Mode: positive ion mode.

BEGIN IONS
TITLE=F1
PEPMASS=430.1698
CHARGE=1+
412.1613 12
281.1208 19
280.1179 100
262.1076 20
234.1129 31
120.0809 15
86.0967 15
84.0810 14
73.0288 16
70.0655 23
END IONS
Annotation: Likely formula C19H27NO10 ([M+H]+, ion C19H28NO10+). It comes off at 0.8 min.
Annotated peaks: m/z 70.0655 C4H8N+; m/z 73.0288 C3H5O2+; m/z 84.0810 C5H10N+; m/z 86.0967 C5H12N+; m/z 234.1129 C13H16NO3+; m/z 262.1076 C14H16NO4+; m/z 280.1179 C14H18NO5+; m/z 412.1613 C19H26NO9+ (loss of H2O)

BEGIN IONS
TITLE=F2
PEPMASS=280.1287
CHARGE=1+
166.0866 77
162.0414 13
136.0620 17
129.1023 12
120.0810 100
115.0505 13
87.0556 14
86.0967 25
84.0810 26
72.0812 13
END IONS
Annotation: Likely formula C13H17N3O4 ([M+H]+, ion C13H18N3O4+). It comes off at 1.1 min.
Ranked candidates for C13H17N3O4 [M+H]+: Gly-Gly-Phe, NCC(=O)NCC(=O)NC(Cc1ccccc1)C(=O)O 0.24; none of these 0.76
Annotated peaks: m/z 72.0812 C4H10N+; m/z 84.0810 C5H10N+; m/z 86.0967 C5H12N+; m/z 87.0556 C3H7N2O+; m/z 115.0505 C4H7N2O2+; m/z 166.0866 C9H12NO2+

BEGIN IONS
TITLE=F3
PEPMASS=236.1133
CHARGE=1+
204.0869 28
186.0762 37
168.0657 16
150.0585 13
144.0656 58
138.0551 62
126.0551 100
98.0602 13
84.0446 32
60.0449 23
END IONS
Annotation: Ion formula C9H18NO6+; adduct and structure open. Class: Organooxygen compounds. It comes off at 0.4 min.
Annotated peaks: m/z 60.0449 C2H6NO+; m/z 84.0446 C4H6NO+; m/z 98.0602 C5H8NO+; m/z 126.0551 C6H8NO2+; m/z 138.0551 C7H8NO2+ (loss of C2H10O4); m/z 144.0656 C6H10NO3+ (loss of C3H8O3); m/z 168.0657 C8H10NO3+ (loss of CH8O3); m/z 186.0762 C8H12NO4+ (loss of CH6O2); m/z 204.0869 C8H14NO5+ (loss of CH4O)

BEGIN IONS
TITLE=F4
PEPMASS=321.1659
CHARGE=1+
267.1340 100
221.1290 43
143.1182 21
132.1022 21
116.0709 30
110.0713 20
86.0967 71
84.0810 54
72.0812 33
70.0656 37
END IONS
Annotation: Likely formula C13H24N2O7 ([M+H]+, ion C13H25N2O7+). It comes off at 1.0 min.
Annotated peaks: m/z 70.0656 C4H8N+; m/z 72.0812 C4H10N+; m/z 84.0810 C5H10N+; m/z 86.0967 C5H12N+; m/z 116.0709 C5H10NO2+; m/z 132.1022 C6H14NO2+; m/z 143.1182 C7H15N2O+; m/z 221.1290 C12H17N2O2+; m/z 267.1340 C13H19N2O4+ (loss of 3 H2O)

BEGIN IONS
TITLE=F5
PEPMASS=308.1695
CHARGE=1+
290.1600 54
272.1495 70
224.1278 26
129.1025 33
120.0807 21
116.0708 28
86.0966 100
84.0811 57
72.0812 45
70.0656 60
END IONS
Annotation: Ion formula probably C13H26NO7+. It comes off at 1.1 min.
Annotated peaks: m/z 70.0656 C4H8N+; m/z 72.0812 C4H10N+; m/z 84.0811 C5H10N+; m/z 86.0966 C5H12N+; m/z 116.0708 C5H10NO2+; m/z 224.1278 C12H18NO3+ (loss of CH8O4); m/z 272.1495 C13H22NO5+ (loss of 2 H2O); m/z 290.1600 C13H24NO6+ (loss of H2O)

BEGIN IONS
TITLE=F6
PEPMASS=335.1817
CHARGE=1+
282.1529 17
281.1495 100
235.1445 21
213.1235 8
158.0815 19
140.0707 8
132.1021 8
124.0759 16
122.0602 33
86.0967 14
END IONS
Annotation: Likely formula C14H26N2O7 ([M+H]+, ion C14H27N2O7+). It comes off at 0.9 min.
Annotated peaks: m/z 86.0967 C5H12N+; m/z 122.0602 C7H8NO+; m/z 124.0759 C7H10NO+; m/z 132.1021 C6H14NO2+; m/z 140.0707 C7H10NO2+; m/z 158.0815 C7H12NO3+; m/z 213.1235 C10H17N2O3+; m/z 235.1445 C13H19N2O2+; m/z 281.1495 C14H21N2O4+ (loss of 3 H2O)

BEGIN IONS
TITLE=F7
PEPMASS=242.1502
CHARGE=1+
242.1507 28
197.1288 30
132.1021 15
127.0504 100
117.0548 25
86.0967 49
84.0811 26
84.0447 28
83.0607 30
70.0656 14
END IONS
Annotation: Ion formula C11H20N3O3+; adduct and structure open. It comes off at 0.6 min.
Ranked candidates: CCC(C)C(NC(=O)C1CCC(N)=N1)C(=O)O as [M+H]+ (in silico) 0.15; Gln-Ile, CCC(C)C(NC(=O)C(N)CCC(N)=O)C(=O)O as [M+H-H2O]+ 0.08; CC(C)CC1NC(=O)C(CCC(N)=O)NC1=O as [M+H]+ 0.05; none of these 0.72
Annotated peaks: m/z 70.0656 C4H8N+; m/z 83.0607 C4H7N2+; m/z 84.0447 C4H6NO+; m/z 84.0811 C5H10N+; m/z 86.0967 C5H12N+; m/z 117.0548 C5H9O3+; m/z 127.0504 C5H7N2O2+; m/z 132.1021 C6H14NO2+; m/z 197.1288 C10H17N2O2+ (loss of CH3NO); m/z 242.1507 precursor

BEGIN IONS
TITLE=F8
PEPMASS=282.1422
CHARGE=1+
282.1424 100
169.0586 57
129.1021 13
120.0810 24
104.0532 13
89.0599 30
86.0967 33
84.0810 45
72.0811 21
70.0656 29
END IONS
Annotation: Likely formula C11H21N3O4 ([M+Na]+, ion C11H21N3NaO4+). Class: Carboxylic acids and derivatives. This ion alone may not settle the call. It comes off at 0.8 min.
Annotated peaks: m/z 70.0656 C4H8N+; m/z 72.0811 C4H10N+; m/z 84.0810 C5H10N+; m/z 86.0967 C5H12N+; m/z 89.0599 C4H9O2+; m/z 169.0586 C5H10N2NaO3+; m/z 282.1424 precursor

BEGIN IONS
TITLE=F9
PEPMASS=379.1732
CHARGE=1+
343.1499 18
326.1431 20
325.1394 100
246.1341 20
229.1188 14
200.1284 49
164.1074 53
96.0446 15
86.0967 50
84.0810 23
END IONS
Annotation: Likely formula C15H26N2O9 ([M+H]+, ion C15H27N2O9+). It comes off at 0.4 min.
Annotated peaks: m/z 84.0810 C5H10N+; m/z 86.0967 C5H12N+; m/z 96.0446 C5H6NO+; m/z 164.1074 C10H14NO+; m/z 200.1284 C10H18NO3+; m/z 229.1188 C10H17N2O4+; m/z 246.1341 C11H20NO5+; m/z 325.1394 C15H21N2O6+ (loss of 3 H2O); m/z 343.1499 C15H23N2O7+ (loss of 2 H2O)

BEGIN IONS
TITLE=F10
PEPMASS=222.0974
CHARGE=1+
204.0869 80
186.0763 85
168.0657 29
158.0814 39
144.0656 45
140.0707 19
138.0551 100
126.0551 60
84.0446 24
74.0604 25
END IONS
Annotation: Likely formula C8H15NO6 ([M+H]+, ion C8H16NO6+). It comes off at 0.3 min.
Ranked candidates for C8H15NO6 [M+H]+: N-Acetyl-D-Mannosamine, CC(=O)NC(C=O)C(O)C(O)C(O)CO 0.11; N-acetylglucosamine, CC(=O)NC1C(O)OC(CO)C(O)C1O 0.10; CN(C=O)C1C(O)OC(CO)C(O)C1O 0.04; none of these 0.75
Annotated peaks: m/z 74.0604 C3H8NO+; m/z 84.0446 C4H6NO+; m/z 126.0551 C6H8NO2+ (loss of C2H8O4); m/z 138.0551 C7H8NO2+ (loss of CH8O4); m/z 140.0707 C7H10NO2+ (loss of CH6O4); m/z 144.0656 C6H10NO3+ (loss of C2H6O3); m/z 158.0814 C7H12NO3+ (loss of CH2O2 + H2O); m/z 168.0657 C8H10NO3+ (loss of 3 H2O); m/z 186.0763 C8H12NO4+ (loss of 2 H2O); m/z 204.0869 C8H14NO5+ (loss of H2O)

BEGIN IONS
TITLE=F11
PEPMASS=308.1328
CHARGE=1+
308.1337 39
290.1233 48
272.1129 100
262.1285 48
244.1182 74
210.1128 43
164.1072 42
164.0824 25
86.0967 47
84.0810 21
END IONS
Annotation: Likely formula C12H21NO8 ([M+H]+, ion C12H22NO8+). It comes off at 0.4 min.
Ranked candidates for C12H21NO8 [M+H]+: CC(C)CC(NC(=O)C1OC(O)C(O)C(O)C1O)C(=O)O (in silico) 0.14; CCC(C)C(NC(=O)C1OC(O)C(O)C(O)C1O)C(=O)O (in silico) 0.03; none of these 0.83
Annotated peaks: m/z 84.0810 C5H10N+; m/z 86.0967 C5H12N+; m/z 164.0824 C10H12O2+•; m/z 164.1072 C10H14NO+; m/z 210.1128 C11H16NO3+ (loss of CH6O5); m/z 244.1182 C11H18NO5+ (loss of CH2O2 + H2O); m/z 262.1285 C11H20NO6+ (loss of CH2O2); m/z 272.1129 C12H18NO6+ (loss of 2 H2O); m/z 290.1233 C12H20NO7+ (loss of H2O); m/z 308.1337 precursor

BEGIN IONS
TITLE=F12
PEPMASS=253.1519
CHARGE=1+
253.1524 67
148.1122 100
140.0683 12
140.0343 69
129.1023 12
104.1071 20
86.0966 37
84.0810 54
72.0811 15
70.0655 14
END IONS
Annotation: Likely formula C11H22N2O3 ([M+Na]+, ion C11H22N2NaO3+). It comes off at 0.8 min.
Annotated peaks: m/z 70.0655 C4H8N+; m/z 72.0811 C4H10N+; m/z 84.0810 C5H10N+; m/z 86.0966 C5H12N+; m/z 104.1071 C5H14NO+; m/z 140.0683 C5H11NNaO2+; m/z 148.1122 C10H14N+; m/z 253.1524 precursor

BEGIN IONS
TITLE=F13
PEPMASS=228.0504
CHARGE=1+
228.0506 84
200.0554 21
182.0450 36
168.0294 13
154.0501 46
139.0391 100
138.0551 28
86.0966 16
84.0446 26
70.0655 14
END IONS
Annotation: Likely formula C9H9NO6 ([M+H]+, ion C9H10NO6+). It comes off at 0.6 min.
Annotated peaks: m/z 84.0446 C4H6NO+; m/z 138.0551 C7H8NO2+ (loss of C2H2O4); m/z 139.0391 C7H7O3+ (loss of C2H3NO3); m/z 154.0501 C7H8NO3+ (loss of C2H2O3); m/z 168.0294 C7H6NO4+ (loss of C2H4O2); m/z 182.0450 C8H8NO4+ (loss of CH2O2); m/z 200.0554 C8H10NO5+ (loss of CO); m/z 228.0506 precursor

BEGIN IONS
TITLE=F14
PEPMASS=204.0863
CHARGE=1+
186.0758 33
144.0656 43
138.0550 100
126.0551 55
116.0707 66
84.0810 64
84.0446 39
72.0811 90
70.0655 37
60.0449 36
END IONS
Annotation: Ion formula C8H14NO5+; adduct and structure open. Co-elutes with F10, which gives this ion as a fragment: possibly formed in the source. It comes off at 0.3 min.
Annotated peaks: m/z 60.0449 C2H6NO+; m/z 70.0655 C4H8N+; m/z 72.0811 C4H10N+; m/z 84.0446 C4H6NO+; m/z 84.0810 C5H10N+; m/z 116.0707 C5H10NO2+ (loss of C3H4O3); m/z 126.0551 C6H8NO2+ (loss of C2H6O3); m/z 138.0550 C7H8NO2+ (loss of CH6O3); m/z 144.0656 C6H10NO3+ (loss of C2H4O2); m/z 186.0758 C8H12NO4+ (loss of H2O)

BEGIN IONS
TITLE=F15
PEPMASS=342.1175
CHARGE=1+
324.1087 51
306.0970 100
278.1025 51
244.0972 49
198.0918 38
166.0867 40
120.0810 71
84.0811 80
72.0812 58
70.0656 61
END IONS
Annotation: Likely formula C15H19NO8 ([M+H]+, ion C15H20NO8+). It comes off at 0.5 min.
Ranked candidates for C15H19NO8 [M+H]+: O=C(O)C(Cc1ccccc1)NC(=O)C1OC(O)C(O)C(O)C1O (in silico) 0.15; O=CC(O)C(O)C(O)C(O)C(=O)NC(Cc1ccccc1)C(=O)O (in silico) 0.03; none of these 0.82
Annotated peaks: m/z 70.0656 C4H8N+; m/z 72.0812 C4H10N+; m/z 84.0811 C5H10N+; m/z 166.0867 C9H12NO2+; m/z 198.0918 C13H12NO+; m/z 244.0972 C14H14NO3+ (loss of CH6O5); m/z 278.1025 C14H16NO5+ (loss of CH2O2 + H2O); m/z 306.0970 C15H16NO6+ (loss of 2 H2O); m/z 324.1087 C15H18NO7+ (loss of H2O)

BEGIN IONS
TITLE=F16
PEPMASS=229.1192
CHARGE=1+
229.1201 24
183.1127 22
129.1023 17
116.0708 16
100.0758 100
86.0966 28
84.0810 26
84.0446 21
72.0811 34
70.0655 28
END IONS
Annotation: Ion formula C10H17N2O4+; adduct and structure open. It comes off at 0.4 min.
Ranked candidates for C10H16N2O4 [M+H]+: Pyroglutamylvaline, CC(C)C(NC(=O)C1CCC(=O)N1)C(=O)O 0.18; 3-(3,6-dioxo-5-propan-2-ylpiperazin-2-yl)propanoic acid, CC(C)C1NC(=O)C(CCC(=O)O)NC1=O 0.03; none of these 0.79
Annotated peaks: m/z 70.0655 C4H8N+; m/z 72.0811 C4H10N+; m/z 84.0446 C4H6NO+; m/z 84.0810 C5H10N+; m/z 86.0966 C5H12N+; m/z 100.0758 C5H10NO+; m/z 116.0708 C5H10NO2+; m/z 183.1127 C9H15N2O2+ (loss of CH2O2); m/z 229.1201 precursor

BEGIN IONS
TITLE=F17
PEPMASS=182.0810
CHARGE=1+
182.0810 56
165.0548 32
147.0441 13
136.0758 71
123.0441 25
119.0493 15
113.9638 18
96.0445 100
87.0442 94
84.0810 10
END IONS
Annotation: Ion formula C9H12NO3+; adduct and structure open. Possibly formed in the source. It comes off at 0.3 min.
Annotated peaks: m/z 84.0810 C5H10N+ (loss of C4H2O3); m/z 87.0442 C4H7O2+ (loss of C5H5NO); m/z 96.0445 C5H6NO+ (loss of C4H6O2); m/z 119.0493 C8H7O+ (loss of CH5NO2); m/z 123.0441 C7H7O2+ (loss of C2H5NO); m/z 136.0758 C8H10NO+ (loss of CH2O2); m/z 147.0441 C9H7O2+ (loss of H2O + NH3); m/z 165.0548 C9H9O3+ (loss of NH3); m/z 182.0810 precursor

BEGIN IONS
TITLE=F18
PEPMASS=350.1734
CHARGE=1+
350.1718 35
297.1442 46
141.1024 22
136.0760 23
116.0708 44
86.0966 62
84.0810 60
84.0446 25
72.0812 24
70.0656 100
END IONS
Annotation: Likely formula C17H23N3O5 ([M+H]+, ion C17H24N3O5+). It comes off at 0.9 min.
Annotated peaks: m/z 70.0656 C4H8N+; m/z 72.0812 C4H10N+; m/z 84.0446 C4H6NO+; m/z 84.0810 C5H10N+; m/z 86.0966 C5H12N+; m/z 116.0708 C5H10NO2+; m/z 136.0760 C8H10NO+; m/z 141.1024 C7H13N2O+; m/z 297.1442 C14H21N2O5+ (loss of C3H3N); m/z 350.1718 precursor

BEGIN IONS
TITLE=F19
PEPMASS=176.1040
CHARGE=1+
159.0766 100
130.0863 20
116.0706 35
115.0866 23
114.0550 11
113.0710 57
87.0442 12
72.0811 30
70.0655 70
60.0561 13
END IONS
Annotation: Level 3: C6H13N3O3 | [M+H]+ | Citrulline or isomer | NC(=O)NCCCC(N)C(=O)O. It comes off at 0.3 min.
Annotated peaks: m/z 70.0655 C4H8N+; m/z 113.0710 C5H9N2O+ (loss of CH5NO2); m/z 114.0550 C5H8NO2+ (loss of CH6N2O); m/z 115.0866 C5H11N2O+ (loss of CH3NO2); m/z 116.0706 C5H10NO2+ (loss of CH4N2O); m/z 159.0766 C6H11N2O3+ (loss of NH3)

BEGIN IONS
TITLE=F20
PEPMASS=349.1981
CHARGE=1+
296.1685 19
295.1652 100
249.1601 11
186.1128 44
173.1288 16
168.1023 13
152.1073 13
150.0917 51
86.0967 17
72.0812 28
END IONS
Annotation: Likely formula C15H28N2O7 ([M+H]+, ion C15H29N2O7+). It comes off at 0.6 min.
Annotated peaks: m/z 72.0812 C4H10N+; m/z 86.0967 C5H12N+; m/z 150.0917 C9H12NO+; m/z 152.1073 C9H14NO+; m/z 168.1023 C9H14NO2+; m/z 173.1288 C8H17N2O2+; m/z 186.1128 C9H16NO3+; m/z 249.1601 C14H21N2O2+; m/z 295.1652 C15H23N2O4+ (loss of 3 H2O)

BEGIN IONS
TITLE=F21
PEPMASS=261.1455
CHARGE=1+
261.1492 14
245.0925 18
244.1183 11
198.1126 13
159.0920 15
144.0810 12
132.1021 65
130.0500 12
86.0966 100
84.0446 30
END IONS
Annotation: C11H20N2O5, [M+H]+: gamma-Glutamylleucine or an isomer (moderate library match). CC(C)CC(N=C(O)CCC(N)C(=O)O)C(=O)O. It comes off at 1.2 min.
Annotated peaks: m/z 84.0446 C4H6NO+; m/z 86.0966 C5H12N+; m/z 130.0500 C5H8NO3+; m/z 132.1021 C6H14NO2+; m/z 198.1126 C10H16NO3+ (loss of CH5NO2); m/z 244.1183 C11H18NO5+ (loss of NH3)

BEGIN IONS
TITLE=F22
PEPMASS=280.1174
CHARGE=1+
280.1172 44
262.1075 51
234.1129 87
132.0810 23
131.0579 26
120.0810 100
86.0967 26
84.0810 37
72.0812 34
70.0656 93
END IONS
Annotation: Ion formula C14H18NO5+; adduct and structure open. Class: Carboxylic acids and derivatives. Possibly formed in the source. It comes off at 0.6 min.
Annotated peaks: m/z 70.0656 C4H8N+; m/z 72.0812 C4H10N+; m/z 84.0810 C5H10N+; m/z 86.0967 C5H12N+; m/z 132.0810 C9H10N+; m/z 234.1129 C13H16NO3+ (loss of CH2O2); m/z 262.1075 C14H16NO4+ (loss of H2O); m/z 280.1172 precursor

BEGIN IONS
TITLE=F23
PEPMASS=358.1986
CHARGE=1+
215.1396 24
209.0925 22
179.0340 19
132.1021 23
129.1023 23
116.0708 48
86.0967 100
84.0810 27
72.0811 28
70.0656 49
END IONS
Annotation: Likely formula C16H27N3O6 ([M+H]+, ion C16H28N3O6+). It comes off at 1.3 min.
Ranked candidates for C16H27N3O6 [M+H]+: Pro-Glu-Ile, CCC(C)C(NC(=O)C(CCC(=O)O)NC(=O)C1CCCN1)C(=O)O 0.12; Glu-Ile-Pro, CCC(C)C(NC(=O)C(N)CCC(=O)O)C(=O)N1CCCC1C(=O)O 0.03; none of these 0.85
Annotated peaks: m/z 70.0656 C4H8N+; m/z 72.0811 C4H10N+; m/z 84.0810 C5H10N+; m/z 86.0967 C5H12N+; m/z 116.0708 C5H10NO2+; m/z 132.1021 C6H14NO2+; m/z 179.0340 C9H7O4+; m/z 209.0925 C10H13N2O3+; m/z 215.1396 C10H19N2O3+

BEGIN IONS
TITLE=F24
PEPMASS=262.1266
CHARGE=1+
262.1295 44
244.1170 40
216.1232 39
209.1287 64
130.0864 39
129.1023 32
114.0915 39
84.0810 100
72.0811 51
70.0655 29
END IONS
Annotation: Ion formula C11H20NO6+; adduct and structure open. It comes off at 0.3 min.
Ranked candidates for C11H21NO7 [M+H-H2O]+: CC(C)C(N)C(=O)OCC(=O)C(O)C(O)C(O)CO 0.17; CC(C)C(NCC(=O)C(O)C(O)C(O)CO)C(=O)O 0.06; CC(C)C(N)C(=O)OCC1(O)OC(CO)C(O)C1O 0.03; none of these 0.74
Annotated peaks: m/z 70.0655 C4H8N+; m/z 72.0811 C4H10N+; m/z 84.0810 C5H10N+; m/z 114.0915 C6H12NO+; m/z 130.0864 C6H12NO2+; m/z 216.1232 C10H18NO4+ (loss of CH2O2); m/z 244.1170 C11H18NO5+ (loss of H2O); m/z 262.1295 precursor

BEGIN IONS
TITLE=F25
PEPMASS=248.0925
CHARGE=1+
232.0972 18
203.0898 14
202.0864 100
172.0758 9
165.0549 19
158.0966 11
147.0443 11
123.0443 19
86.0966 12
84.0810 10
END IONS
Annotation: Likely formula C13H13NO4 ([M+H]+, ion C13H14NO4+). It comes off at 1.3 min.
Ranked candidates for C13H13NO4 [M+H]+: 2-(but-2-ynoylamino)-3-(4-hydroxyphenyl)propanoic acid, CC#CC(=O)NC(Cc1ccc(O)cc1)C(=O)O 0.40; none of these 0.60
Annotated peaks: m/z 84.0810 C5H10N+; m/z 123.0443 C7H7O2+; m/z 147.0443 C9H7O2+; m/z 158.0966 C11H12N+ (loss of C2H2O4); m/z 165.0549 C9H9O3+ (loss of C4H5NO); m/z 172.0758 C11H10NO+ (loss of C2H4O3); m/z 202.0864 C12H12NO2+ (loss of CH2O2)

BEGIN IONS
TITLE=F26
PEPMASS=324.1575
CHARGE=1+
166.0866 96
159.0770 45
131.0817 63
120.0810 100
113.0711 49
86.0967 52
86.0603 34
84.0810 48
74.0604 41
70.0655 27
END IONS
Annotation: Ion formula C15H22N3O5+; adduct and structure open. Class: Carboxylic acids and derivatives. Possibly formed in the source. It comes off at 1.3 min.
Annotated peaks: m/z 70.0655 C4H8N+; m/z 74.0604 C3H8NO+; m/z 84.0810 C5H10N+; m/z 86.0603 C4H8NO+; m/z 86.0967 C5H12N+; m/z 113.0711 C5H9N2O+; m/z 131.0817 C5H11N2O2+; m/z 159.0770 C6H11N2O3+; m/z 166.0866 C9H12NO2+

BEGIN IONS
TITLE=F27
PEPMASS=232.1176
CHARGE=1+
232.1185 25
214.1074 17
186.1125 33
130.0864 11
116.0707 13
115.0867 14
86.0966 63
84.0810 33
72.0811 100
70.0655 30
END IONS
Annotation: Ion formula C10H18NO5+; adduct and structure open. It comes off at 0.3 min.
Annotated peaks: m/z 70.0655 C4H8N+; m/z 72.0811 C4H10N+; m/z 84.0810 C5H10N+; m/z 86.0966 C5H12N+; m/z 116.0707 C5H10NO2+; m/z 130.0864 C6H12NO2+; m/z 186.1125 C9H16NO3+ (loss of CH2O2); m/z 214.1074 C10H16NO4+ (loss of H2O); m/z 232.1185 precursor

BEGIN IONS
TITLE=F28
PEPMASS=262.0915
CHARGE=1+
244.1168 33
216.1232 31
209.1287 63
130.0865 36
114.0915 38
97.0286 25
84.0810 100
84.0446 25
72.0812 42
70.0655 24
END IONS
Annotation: Likely formula C10H15NO7 ([M+H]+, ion C10H16NO7+). It comes off at 0.3 min.
Annotated peaks: m/z 70.0655 C4H8N+; m/z 72.0812 C4H10N+; m/z 84.0446 C4H6NO+; m/z 84.0810 C5H10N+; m/z 97.0286 C5H5O2+; m/z 114.0915 C6H12NO+; m/z 130.0865 C6H12NO2+

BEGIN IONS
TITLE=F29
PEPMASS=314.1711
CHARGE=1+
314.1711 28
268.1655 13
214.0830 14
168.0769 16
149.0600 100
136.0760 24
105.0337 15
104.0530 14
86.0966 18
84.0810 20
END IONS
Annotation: Ion formula probably C14H24N3O5+. This ion alone may not settle the call. It comes off at 1.0 min.
Annotated peaks: m/z 84.0810 C5H10N+; m/z 86.0966 C5H12N+; m/z 105.0337 C7H5O+; m/z 136.0760 C8H10NO+; m/z 149.0600 C9H9O2+; m/z 168.0769 C7H10N3O2+; m/z 214.0830 C8H12N3O4+; m/z 268.1655 C13H22N3O3+ (loss of CH2O2); m/z 314.1711 precursor

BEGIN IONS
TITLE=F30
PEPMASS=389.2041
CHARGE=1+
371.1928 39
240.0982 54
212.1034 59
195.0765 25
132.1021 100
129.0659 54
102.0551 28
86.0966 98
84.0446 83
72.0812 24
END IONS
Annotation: Likely formula C16H28N4O7 ([M+H]+, ion C16H29N4O7+). It comes off at 1.1 min.
Ranked candidates for C16H28N4O7 [M+H]+: Gln-Glu-Leu, CC(C)CC(NC(=O)C(CCC(=O)O)NC(=O)C(N)CCC(N)=O)C(=O)O 0.34; Gln-Glu-Ile, CCC(C)C(NC(=O)C(CCC(=O)O)NC(=O)C(N)CCC(N)=O)C(=O)O 0.09; Glu-Gln-Leu, CC(C)CC(NC(=O)C(CCC(N)=O)NC(=O)C(N)CCC(=O)O)C(=O)O 0.08; none of these 0.49
Annotated peaks: m/z 72.0812 C4H10N+; m/z 84.0446 C4H6NO+; m/z 86.0966 C5H12N+; m/z 102.0551 C4H8NO2+; m/z 129.0659 C5H9N2O2+; m/z 132.1021 C6H14NO2+; m/z 195.0765 C9H11N2O3+; m/z 212.1034 C9H14N3O3+; m/z 240.0982 C10H14N3O4+; m/z 371.1928 C16H27N4O6+ (loss of H2O)

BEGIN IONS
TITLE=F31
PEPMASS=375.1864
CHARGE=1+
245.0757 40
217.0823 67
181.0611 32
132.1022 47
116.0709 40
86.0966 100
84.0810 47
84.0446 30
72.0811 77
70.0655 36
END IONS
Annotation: Likely formula C15H26N4O7 ([M+H]+, ion C15H27N4O7+). It comes off at 1.2 min.
Annotated peaks: m/z 70.0655 C4H8N+; m/z 72.0811 C4H10N+; m/z 84.0446 C4H6NO+; m/z 84.0810 C5H10N+; m/z 86.0966 C5H12N+; m/z 116.0709 C5H10NO2+; m/z 132.1022 C6H14NO2+; m/z 181.0611 C8H9N2O3+; m/z 217.0823 C8H13N2O5+; m/z 245.0757 C9H13N2O6+

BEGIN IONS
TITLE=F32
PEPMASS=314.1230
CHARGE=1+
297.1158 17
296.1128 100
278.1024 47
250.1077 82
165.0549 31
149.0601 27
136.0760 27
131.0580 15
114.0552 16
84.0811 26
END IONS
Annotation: Likely formula C14H19NO7 ([M+H]+, ion C14H20NO7+). Class: Carboxylic acids and derivatives. It comes off at 0.4 min.
Ranked candidates for C14H19NO7 [M+H]+: O=C(O)C(Cc1ccc(O)cc1)NCC1(O)OCC(O)C1O (in silico) 0.13; O=C(O)C(Cc1ccc(O)cc1)NCC(=O)C(O)C(O)CO (in silico) 0.06; none of these 0.81
Annotated peaks: m/z 84.0811 C5H10N+; m/z 114.0552 C5H8NO2+; m/z 136.0760 C8H10NO+; m/z 149.0601 C9H9O2+; m/z 165.0549 C9H9O3+; m/z 250.1077 C13H16NO4+ (loss of CH2O2 + H2O); m/z 278.1024 C14H16NO5+ (loss of 2 H2O); m/z 296.1128 C14H18NO6+ (loss of H2O)

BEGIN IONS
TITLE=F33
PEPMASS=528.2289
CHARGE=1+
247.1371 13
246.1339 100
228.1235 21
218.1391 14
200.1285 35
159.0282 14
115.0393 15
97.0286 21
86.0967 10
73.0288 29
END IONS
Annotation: Ion formula C21H38NO14+; adduct and structure open. It comes off at 0.5 min.
Annotated peaks: m/z 73.0288 C3H5O2+; m/z 86.0967 C5H12N+; m/z 97.0286 C5H5O2+; m/z 115.0393 C5H7O3+; m/z 159.0282 C6H7O5+; m/z 200.1285 C10H18NO3+; m/z 218.1391 C10H20NO4+; m/z 228.1235 C11H18NO4+; m/z 246.1339 C11H20NO5+

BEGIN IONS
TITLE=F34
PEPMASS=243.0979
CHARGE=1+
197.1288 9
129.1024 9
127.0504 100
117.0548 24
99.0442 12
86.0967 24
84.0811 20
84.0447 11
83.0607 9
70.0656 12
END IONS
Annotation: [M+H]+ of C10H14N2O5. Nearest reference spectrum Thymidine, Cc1cn(C2CC(O)C(CO)O2)c(=O)[nH]c1=O; the fit is partial, so an isomer is as likely. It comes off at 0.6 min.
Annotated peaks: m/z 84.0447 C4H6NO+; m/z 99.0442 C5H7O2+; m/z 117.0548 C5H9O3+; m/z 127.0504 C5H7N2O2+

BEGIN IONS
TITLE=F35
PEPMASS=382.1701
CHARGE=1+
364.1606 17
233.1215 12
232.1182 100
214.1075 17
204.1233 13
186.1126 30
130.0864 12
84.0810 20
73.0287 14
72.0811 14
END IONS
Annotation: Likely formula C15H27NO10 ([M+H]+, ion C15H28NO10+). It comes off at 0.4 min.
Annotated peaks: m/z 72.0811 C4H10N+; m/z 73.0287 C3H5O2+; m/z 84.0810 C5H10N+; m/z 130.0864 C6H12NO2+; m/z 186.1126 C9H16NO3+; m/z 204.1233 C9H18NO4+; m/z 214.1075 C10H16NO4+; m/z 232.1182 C10H18NO5+; m/z 364.1606 C15H26NO9+ (loss of H2O)

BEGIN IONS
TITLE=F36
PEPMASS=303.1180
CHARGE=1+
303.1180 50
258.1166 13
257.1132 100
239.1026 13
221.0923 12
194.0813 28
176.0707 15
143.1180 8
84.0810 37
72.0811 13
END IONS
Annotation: Likely formula C12H18N2O7 ([M+H]+, ion C12H19N2O7+). Class: Carboxylic acids and derivatives. It comes off at 0.4 min.
Annotated peaks: m/z 72.0811 C4H10N+; m/z 84.0810 C5H10N+; m/z 143.1180 C7H15N2O+; m/z 176.0707 C10H10NO2+; m/z 194.0813 C10H12NO3+; m/z 221.0923 C11H13N2O3+ (loss of CH6O4); m/z 239.1026 C11H15N2O4+ (loss of CH2O2 + H2O); m/z 257.1132 C11H17N2O5+ (loss of CH2O2); m/z 303.1180 precursor

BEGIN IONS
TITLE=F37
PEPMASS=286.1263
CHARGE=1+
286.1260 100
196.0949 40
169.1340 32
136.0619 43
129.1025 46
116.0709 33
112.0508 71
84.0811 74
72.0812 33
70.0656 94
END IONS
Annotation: Ion formula C11H21NNaO6+; adduct and structure open. This ion alone may not settle the call. It comes off at 0.5 min.
Annotated peaks: m/z 70.0656 C4H8N+; m/z 72.0812 C4H10N+; m/z 84.0811 C5H10N+; m/z 116.0709 C5H10NO2+; m/z 196.0949 C8H15NNaO3+ (loss of C3H6O3); m/z 286.1260 precursor

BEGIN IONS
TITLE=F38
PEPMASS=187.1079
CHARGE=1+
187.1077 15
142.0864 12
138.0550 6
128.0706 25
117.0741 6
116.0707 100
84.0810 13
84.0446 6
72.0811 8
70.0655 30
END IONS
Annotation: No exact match. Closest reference: H-thr-pro-oh, CC(O)C(N)C(=O)N1CCCC1C(=O)O ([M+H]+ 217.1183), shifted by -30.0106 (-CH2O). (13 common, 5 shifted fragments) Likely C8H14N2O3, observed as [M+H]+. The formula is firmer than the structure. It comes off at 0.3 min.
Annotated peaks: m/z 70.0655 C4H8N+; m/z 72.0811 C4H10N+; m/z 84.0446 C4H6NO+; m/z 84.0810 C5H10N+; m/z 116.0707 C5H10NO2+ (loss of C3H5NO); m/z 128.0706 C6H10NO2+ (loss of C2H5NO); m/z 142.0864 C7H12NO2+ (loss of CH3NO); m/z 187.1077 precursor

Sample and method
Organism or sample type: Mus musculus
MS platform: QExactive
Preparation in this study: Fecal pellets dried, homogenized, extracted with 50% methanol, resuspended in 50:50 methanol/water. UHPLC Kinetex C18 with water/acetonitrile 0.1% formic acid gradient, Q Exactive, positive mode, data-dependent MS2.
Strain: DBA/2J
Time: 2 weeks
Material: feces
Title: Mouse Paroxetine administration
Keywords: fecal metabolome, paroxetine, mouse
Accession: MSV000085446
